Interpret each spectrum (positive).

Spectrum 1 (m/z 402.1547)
Minor [<15%]: 163.0388 [C9H7O3+] 205.0497 [C11H9O4+ (loss of C10H15NO3)] 384.1440 [C21H22NO6+ (loss of H2O)]
Intermediate [15-50%]: 123.0440 [C7H7O2+] 149.0598
Dominant [>50%]: 177.0548 [C10H9O3+] 250.1075 [C13H16NO4+ (loss of C8H8O3)] 402.1549 [C21H24NO7+ precursor]
Identity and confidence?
C21H23NO7, [M+H]+: Puerins I-IV or an isomer (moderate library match). CCN1C(=O)CCC1c1c(O)cc(O)c2c1OC(c1ccc(O)c(O)c1)C(O)C2. (Flavonoids). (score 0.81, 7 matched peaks). RT = 10.4 min

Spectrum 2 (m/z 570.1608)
Minor [<15%]: 119.8397 139.0395 [C7H7O3+] 149.0601 [C9H9O2+] 161.0603 [C10H9O2+] 163.0393 [C9H7O3+] 175.0385 [C10H7O3+] 182.8204 205.0490 [C11H9O4+] 271.7263 338.0121 400.1400 [C21H22NO7+ (loss of C7H6O5)] 415.4459
Intermediate [15-50%]: 262.1080 [C14H16NO4+]
Dominant [>50%]: 177.0549 [C10H9O3+] 250.1073 [C13H16NO4+] 570.1605 [C28H28NO12+ precursor]
What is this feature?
Purines V-VIII gallate, CCN1C(=O)CCC1c1c(O)cc(O)c2c1OC(c1cc(O)c(O)c(O)c1)C(OC(=O)c1cc(O)c(O)c(O)c1)C2 or a close isomer (C28H27NO12, [M+H]+). RT = 11.0 min.
Possible structures for C28H27NO12 [M+H]+ (probability): Purines V-VIII gallate, CCN1C(=O)CCC1c1c(O)cc(O)c2c1OC(c1cc(O)c(O)c(O)c1)C(OC(=O)c1cc(O)c(O)c(O)c1)C2, p=0.19 | other, p=0.81

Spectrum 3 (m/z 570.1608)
Minor [<15%]: 135.0440 [C8H7O2+] 139.0390 [C7H7O3+] 161.0600 [C10H9O2+] 163.0388 [C9H7O3+] 175.0390 [C10H7O3+] 189.0549 [C11H9O3+] 205.0499 [C11H9O4+] 400.1402 [C21H22NO7+ (loss of C7H6O5)]
Intermediate [15-50%]: 262.1070 [C14H16NO4+]
Dominant [>50%]: 177.0547 [C10H9O3+] 250.1075 [C13H16NO4+] 570.1611 [C28H28NO12+ precursor]
What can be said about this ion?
Purines V-VIII gallate, CCN1C(=O)CCC1c1c(O)cc(O)c2c1OC(c1cc(O)c(O)c(O)c1)C(OC(=O)c1cc(O)c(O)c(O)c1)C2 or a close isomer (C28H27NO12, [M+H]+). Likely class: Flavonoids. RT = 11.7 min.
Possible structures for C28H27NO12 [M+H]+ (probability): Purines V-VIII gallate, CCN1C(=O)CCC1c1c(O)cc(O)c2c1OC(c1cc(O)c(O)c(O)c1)C(OC(=O)c1cc(O)c(O)c(O)c1)C2, p=0.19 | other, p=0.81

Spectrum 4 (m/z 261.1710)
Minor [<15%]: 72.0809 [C4H10N+ (loss of C10H11N3O)] 114.1026 [C5H12N3+ (loss of C9H9NO)] 201.1387 [C13H17N2+ (loss of CH4N2O)] 202.1231 [C13H16NO+ (loss of CH5N3)] 244.1445 [C14H18N3O+ (loss of NH3)]
Intermediate [15-50%]: 103.0542 [C8H7+ (loss of C6H14N4O)]
Dominant [>50%]: 131.0493 [C9H7O+ (loss of C5H14N4)] 261.1711 [C14H21N4O+ precursor]
Which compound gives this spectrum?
Likely formula C14H20N4O ([M+H]+, ion C14H21N4O+). Likely class: Cinnamic acids and derivatives. RT = 11.8 min.
Possible structures for C14H20N4O [M+H]+ (probability): N-[4-(diaminomethylideneamino)butyl]-3-phenylprop-2-enamide, N=C(N)NCCCCNC(=O)C=Cc1ccccc1 (in silico), p=0.23 | other, p=0.77

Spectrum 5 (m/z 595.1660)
Minor [<15%]: 129.0548 [C6H9O3+]
Intermediate [15-50%]: 71.0494 [C4H7O+] 85.0286 [C4H5O2+]
Dominant [>50%]: 303.0498 [C15H11O7+] 449.1079 [C21H21O11+ (loss of C6H10O4)]
What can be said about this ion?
Neutral formula C27H30O15 ([M+H]+); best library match Quercetin-3,7-O-alpha-L-dirhamnopyranoside, SMILES CC1OC(Oc2cc(O)c3c(=O)c(OC4OC(C)C(O)C(O)C4O)c(-c4ccc(O)c(O)c4)oc3c2)C(O)C(O)C1O. Regioisomers cannot be ruled out by MS2. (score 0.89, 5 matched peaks). RT = 12.1 min

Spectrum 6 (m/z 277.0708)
Minor [<15%]: 68.9974 [C3HO2+] 69.0338 [C4H5O+] 111.0078 [C5H3O3+ (loss of C9H10O3)] 139.0395 [C7H7O3+ (loss of C7H6O3)] 163.0393 [C9H7O3+ (loss of C5H6O3)] 189.0550 [C11H9O3+ (loss of C3H4O3)] 190.0625 [C11H10O3+•] 194.9361 200.0467 205.0856 [C12H13O3+ (loss of C2O3)] 212.9466 215.0703 [C13H11O3+ (loss of CH2O3)] 217.0492 [C12H9O4+ (loss of C2H4O2)] 218.0577 [C12H10O4+•] 230.9572
Intermediate [15-50%]: 84.9598
Dominant [>50%]: 233.0812 [C13H13O4+ (loss of CO2)] 277.0710 [C14H13O6+ precursor]
Which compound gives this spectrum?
Composition C14H13O6+; not identified further. RT = 12.4 min

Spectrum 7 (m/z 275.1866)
Minor [<15%]: 72.0809 [C4H10N+] 103.0543 [C8H7+ (loss of C7H16N4O)] 201.1395 [C13H17N2+ (loss of C2H6N2O)] 202.1225 [C13H16NO+ (loss of C2H7N3)] 258.1608 [C15H20N3O+ (loss of NH3)]
Dominant [>50%]: 131.0494 [C9H7O+ (loss of C6H16N4)] 275.1869 [C15H23N4O+ precursor]
Which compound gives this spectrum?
Likely formula C15H22N4O ([M+H]+, ion C15H23N4O+). Likely class: Cinnamic acids and derivatives. RT = 12.6 min.
Possible structures for C15H22N4O [M+H]+ (probability): CNC(=N)NCCCCNC(=O)C=Cc1ccccc1 (in silico), p=0.18 | other, p=0.82

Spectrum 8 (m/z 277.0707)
Minor [<15%]: 67.0545 [C5H7+] 84.9597 95.0491 [C6H7O+ (loss of C8H6O5)] 151.0390 [C8H7O3+ (loss of C6H6O3)] 163.0390 [C9H7O3+ (loss of C5H6O3)] 212.9461 230.9571 231.0648 [C13H11O4+ (loss of CH2O2)]
Intermediate [15-50%]: 277.0711 [C14H13O6+ precursor]
Dominant [>50%]: 139.0391 [C7H7O3+ (loss of C7H6O3)]
Identity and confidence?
Level 2: teadenol A | C14H12O6 | [M+H]+ | C=C1C=C(C(=O)O)OC2Cc3c(O)cc(O)cc3OC12. Class: Organoheterocyclic compounds > Benzopyrans. RT = 13.1 min

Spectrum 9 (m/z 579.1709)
Minor [<15%]: 85.0286 [C4H5O2+] 129.0549 [C6H9O3+]
Intermediate [15-50%]: 71.0494 [C4H7O+]
Dominant [>50%]: 287.0552 [C15H11O6+] 433.1136 [C21H21O10+ (loss of C6H10O4)]
Annotation?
C27H30O14, seen as [M+H]+. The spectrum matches Kaempferitrin, CC1OC(Oc2cc(O)c3c(=O)c(OC4OC(C)C(O)C(O)C4O)c(-c4ccc(O)cc4)oc3c2)C(O)C(O)C1O (MSI level 2). Isomers are not excluded. Class: Phenylpropanoids and polyketides > Flavonoids. RT = 13.1 min

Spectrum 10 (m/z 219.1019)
Minor [<15%]: 67.9495 91.0546 [C7H7+ (loss of C6H8O3)] 115.0544 [C9H7+ (loss of C4H8O3)] 117.0696 [C9H9+ (loss of C4H6O3)] 128.0623 [C10H8+•] 131.0858 [C10H11+ (loss of C3H4O3)] 141.0699 [C11H9+ (loss of C2H6O3)] 145.0649 [C10H9O+ (loss of C3H6O2)] 146.0731 157.0650 [C11H9O+ (loss of C2H6O2)] 158.0727 [C11H10O+•] 159.0805 [C11H11O+ (loss of C2H4O2)] 160.0516 169.0640 172.9527 175.0753 [C11H11O2+ (loss of C2H4O)] 186.0671 [C12H10O2+•] 191.1068 [C12H15O2+ (loss of CO)]
Intermediate [15-50%]: 129.0701 [C10H9+ (loss of C3H6O3)] 174.0678 [C11H10O2+•] 189.0911 [C12H13O2+ (loss of CH2O)] 201.0915 [C13H13O2+ (loss of H2O)]
Dominant [>50%]: 219.1017 [C13H15O3+ precursor]
What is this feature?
Composition C13H15O3+; not identified further. RT = 13.5 min

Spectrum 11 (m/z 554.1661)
Minor [<15%]: 119.0497 133.0643 135.0442 147.0437 149.0603 153.0183 [C7H5O4+] 163.0394 171.0446 175.0388 205.0511 339.0870 512.5895 522.7849
Intermediate [15-50%]: 161.0599 189.0544 [C11H9O3+] 384.1440 [C21H22NO6+ (loss of C7H6O5)]
Dominant [>50%]: 123.0443 [C7H7O2+] 177.0551 [C10H9O3+] 250.1076 [C13H16NO4+] 262.1078 [C14H16NO4+] 554.1667 [C28H28NO11+ precursor]
Annotation?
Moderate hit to Purines I-IV gallate, c1c(C(=O)OC2Cc3c(O)cc(O)c(C4CCC(=O)N4CC)c3OC2c2ccc(O)c(O)c2)cc(O)c(O)c1O; C28H27NO11 as [M+H]+. The formula is firmer than the structure. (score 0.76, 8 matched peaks). RT = 14.0 min

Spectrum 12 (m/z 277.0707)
Minor [<15%]: 66.9352 67.0544 [C5H7+] 73.9881 79.0544 [C6H7+ (loss of C8H6O6)] 91.0544 [C7H7+ (loss of C7H6O6)] 91.9736 95.0490 [C6H7O+ (loss of C8H6O5)] 102.9704 105.0697 [C8H9+ (loss of C6H4O6)] 111.0080 [C5H3O3+ (loss of C9H10O3)] 123.0442 [C7H7O2+ (loss of C7H6O4)] 127.0389 [C6H7O3+ (loss of C8H6O3)] 147.0445 [C9H7O2+ (loss of C5H6O4)] 162.1966 163.0388 [C9H7O3+ (loss of C5H6O3)] 189.0556 [C11H9O3+ (loss of C3H4O3)] 215.0702 [C13H11O3+ (loss of CH2O3)]
Intermediate [15-50%]: 68.9973 [C3HO2+] 84.9598 105.0335 [C7H5O+ (loss of C7H8O5)] 151.0391 [C8H7O3+ (loss of C6H6O3)] 203.0701 [C12H11O3+ (loss of C2H2O3)] 212.9464 230.9568 231.0649 [C13H11O4+ (loss of CH2O2)] 259.0606 [C14H11O5+ (loss of H2O)]
Dominant [>50%]: 139.0393 [C7H7O3+ (loss of C7H6O3)] 277.0707 [C14H13O6+ precursor]
Identity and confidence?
Composition C14H13O6+; not identified further. Likely class: Benzopyrans. RT = 15.0 min

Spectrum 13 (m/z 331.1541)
Minor [<15%]: 119.0496 [C8H7O+] 129.0699 [C10H9+] 149.0602 [C9H9O2+ (loss of C10H14O3)] 152.0616 163.0754 [C10H11O2+ (loss of C9H12O3)] 165.0699 [C13H9+ (loss of C6H14O5)] 167.8908 195.0807 [C14H11O+ (loss of C5H12O4)] 197.0607 [C13H9O2+ (loss of C6H14O3)] 227.1083 253.0869 [C16H13O3+ (loss of C3H10O2)] 253.1226 [C17H17O2+ (loss of C2H6O3)] 263.3326
Intermediate [15-50%]: 91.0543 [C7H7+] 137.0599 [C8H9O2+ (loss of C11H14O3)] 167.0854 [C13H11+ (loss of C6H12O5)] 189.0908 [C12H13O2+ (loss of C7H10O3)] 255.1014 [C16H15O3+ (loss of C3H8O2)] 285.1125 [C17H17O4+ (loss of C2H6O)] 313.1434 [C19H21O4+ (loss of H2O)] 331.1539 [C19H23O5+ precursor]
Dominant [>50%]: 151.0756 [C9H11O2+ (loss of C10H12O3)] 287.1282 [C17H19O4+ (loss of C2H4O)]
Identity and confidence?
Composition C19H23O5+; not identified further. RT = 15.4 min.
Possible structures for C19H22O5 [M+H]+ (probability): Tetrahydrosappanone A Trimethyl Ether, COc1ccc2c(c1)OCC(Cc1ccc(OC)c(OC)c1)C2O, p=0.08 | COc1cc(C2Cc3cc(CCCO)cc(OC)c3O2)ccc1O (in silico), p=0.07 | Fragransol B, COc1cc(C2Oc3c(OC)cc(CCO)cc3C2C)ccc1O, p=0.04 | other, p=0.81

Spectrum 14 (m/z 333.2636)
Minor [<15%]: 55.0548 [C4H7+] 69.0703 [C5H9+] 79.0545 [C6H7+] 93.0700 [C7H9+] 109.1012 [C8H13+] 243.2114 [C18H27+ (loss of H10O5)] 259.1480 303.1758
Intermediate [15-50%]: 67.0546 [C5H7+] 81.0702 [C6H9+] 95.0858 [C7H11+] 261.2214 [C18H29O+ (loss of H8O4)] 297.2421 [C18H33O3+ (loss of 2 H2O)]
Dominant [>50%]: 279.2324 [C18H31O2+ (loss of 3 H2O)]
What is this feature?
Likely formula C18H36O5 ([M+H]+, ion C18H37O5+). Likely class: Fatty Acyls. RT = 16.3 min

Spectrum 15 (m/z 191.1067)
Minor [<15%]: 79.0544 [C6H7+ (loss of C6H8O2)] 115.0546 [C9H7+ (loss of C3H8O2)] 131.0858 [C10H11+ (loss of C2H4O2)]
Intermediate [15-50%]: 91.0544 [C7H7+ (loss of C5H8O2)] 105.0701 [C8H9+ (loss of C4H6O2)] 117.0701 [C9H9+ (loss of C3H6O2)] 130.0781 [C10H10+•] 145.1013 [C11H13+ (loss of CH2O2)] 147.1167 [C11H15+ (loss of CO2)]
Dominant [>50%]: 119.0858 [C9H11+ (loss of C3H4O2)] 173.0964 [C12H13O+ (loss of H2O)] 191.1070 [C12H15O2+ precursor]
What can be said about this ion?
Likely formula C12H14O2 ([M+H]+, ion C12H15O2+). RT = 16.3 min

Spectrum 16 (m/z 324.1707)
Minor [<15%]: 69.0701 [C5H9+] 130.0655 [C9H8N+ (loss of C10H14N2O2)] 156.0686 169.0766 [C11H9N2+ (loss of C8H13NO2)] 183.0919 [C12H11N2+ (loss of C7H11NO2)] 185.0712 [C11H9N2O+ (loss of C8H13NO)]
Intermediate [15-50%]: 157.0764 [C10H9N2+ (loss of C9H13NO2)] 268.1086 [C15H14N3O2+ (loss of C4H8)] 324.1711 [C19H22N3O2+ precursor]
Dominant [>50%]: 256.1082 [C14H14N3O2+ (loss of C5H8)]
Annotation?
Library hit: neoechinulin A; C19H21N3O2; [M+H]+; O=C1NC(C)C(=O)NC1=Cc1c(C(C)(C)C=C)[nH]c2ccccc12. The spectrum does not separate it from C=CC(C)(C)c1[nH]c2ccccc2c1Cc1[nH]c(=O)c(C)nc1O. Compound class: Organic acids and derivatives > Carboxylic acids and derivatives. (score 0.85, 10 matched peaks). RT = 16.3 min

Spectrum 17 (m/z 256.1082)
Minor [<15%]: 121.1470 130.0654 [C9H8N+ (loss of C5H6N2O2)] 183.0918 [C12H11N2+ (loss of C2H3NO2)] 185.0714 [C11H9N2O+ (loss of C3H5NO)]
Intermediate [15-50%]: 157.0766 [C10H9N2+ (loss of C4H5NO2)]
Dominant [>50%]: 256.1084 [C14H14N3O2+ precursor]
Best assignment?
Likely formula C14H13N3O2 ([M+H]+, ion C14H14N3O2+). RT = 16.3 min.
Possible structures for C14H13N3O2 [M+H]+ (probability): 3-(1H-indol-3-ylmethylidene)-6-methylpiperazine-2,5-dione, CC1NC(=O)C(=Cc2c[nH]c3ccccc23)NC1=O, p=0.17 | other, p=0.83

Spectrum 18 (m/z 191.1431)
Minor [<15%]: 79.0545 [C6H7+ (loss of C7H12O)] 93.0700 [C7H9+ (loss of C6H10O)] 107.0859 [C8H11+ (loss of C5H8O)] 115.0544 116.0623 117.0702 [C9H9+ (loss of C4H10O)] 121.1012 [C9H13+ (loss of C4H6O)] 129.0699 [C10H9+ (loss of C3H10O)] 135.1171 [C10H15+ (loss of C3H4O)] 143.0858 [C11H11+ (loss of C2H8O)] 144.0935 158.1090 163.1119 [C11H15O+ (loss of C2H4)]
Intermediate [15-50%]: 91.0545 [C7H7+ (loss of C6H12O)] 105.0701 [C8H9+ (loss of C5H10O)] 119.0859 [C9H11+ (loss of C4H8O)] 145.1014 [C11H13+ (loss of C2H6O)] 161.1326 [C12H17+ (loss of CH2O)] 191.1427 [C13H19O+ precursor]
Dominant [>50%]: 131.0858 [C10H11+ (loss of C3H8O)] 133.1014 [C10H13+ (loss of C3H6O)] 173.1328 [C13H17+ (loss of H2O)]
Best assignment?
Composition C13H19O+; not identified further. RT = 16.6 min

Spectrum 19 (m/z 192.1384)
Minor [<15%]: 82.0137 86.9930 100.0242 105.0034 105.0702 [C8H9+ (loss of C4H9NO)] 110.0089 122.0965 [C8H12N+ (loss of C4H6O)] 128.0193 129.0700 [C10H9+ (loss of C2H9NO)] 134.0969 [C9H12N+ (loss of C3H6O)] 146.0300 148.1120 [C10H14N+ (loss of C2H4O)] 151.0356 176.1071 [C11H14NO+ (loss of CH4)] 190.1229
Intermediate [15-50%]: 150.1280 [C10H16N+ (loss of C2H2O)]
Dominant [>50%]: 192.1385 [C12H18NO+ precursor]
Annotation?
Likely formula C12H17NO ([M+H]+, ion C12H18NO+). RT = 16.7 min.
Possible structures for C12H17NO [M+H]+ (probability): 3-methyl-3-azatetracyclo[5.4.1.02,6.08,11]dodecan-4-one, CN1C(=O)CC2C3CC(C4CCC34)C21, p=0.06 | N-(2,6-Diethylphenyl)acetamide, CCc1cccc(CC)c1NC(C)=O, p=0.04 | DEET, CCN(CC)C(=O)c1cccc(C)c1, p=0.03 | other, p=0.87

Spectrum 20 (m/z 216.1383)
Minor [<15%]: 170.0964 [C12H12N+ (loss of C2H6O)] 198.1286 [C14H16N+ (loss of H2O)] 199.1360 [C14H17N+•]
Intermediate [15-50%]: 184.1124 [C13H14N+ (loss of CH4O)]
Dominant [>50%]: 216.1385 [C14H18NO+ precursor]
Identity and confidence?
Likely formula C14H17NO ([M+H]+, ion C14H18NO+). RT = 16.7 min

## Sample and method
Source: Camellia sinensis
MS platform: Thermo Q-Exactive Focus
Material: dark tea leaves
Factory: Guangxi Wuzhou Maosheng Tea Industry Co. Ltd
Time: 6 years storage
Treatment: Liubao tea
Dataset: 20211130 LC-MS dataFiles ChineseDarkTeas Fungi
Tags: Chinese dark teas, fungi
